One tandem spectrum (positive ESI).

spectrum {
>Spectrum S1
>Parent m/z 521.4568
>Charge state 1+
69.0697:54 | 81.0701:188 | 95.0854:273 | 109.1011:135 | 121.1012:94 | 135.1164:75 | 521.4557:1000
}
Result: Formula only (level 4): ion C33H61O4+; adduct uncertain. Observed at 17.6 min.
Assigned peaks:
  m/z 69.0697 C5H9+
  m/z 81.0701 C6H9+
  m/z 95.0854 C7H11+
  m/z 109.1011 C8H13+
  m/z 135.1164 C10H15+
  m/z 521.4557 precursor

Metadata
Organism: Vibrio
Acquired on: impact II
Strain: Of5-H9
Medium: agar
Extract: Lyophilized
Data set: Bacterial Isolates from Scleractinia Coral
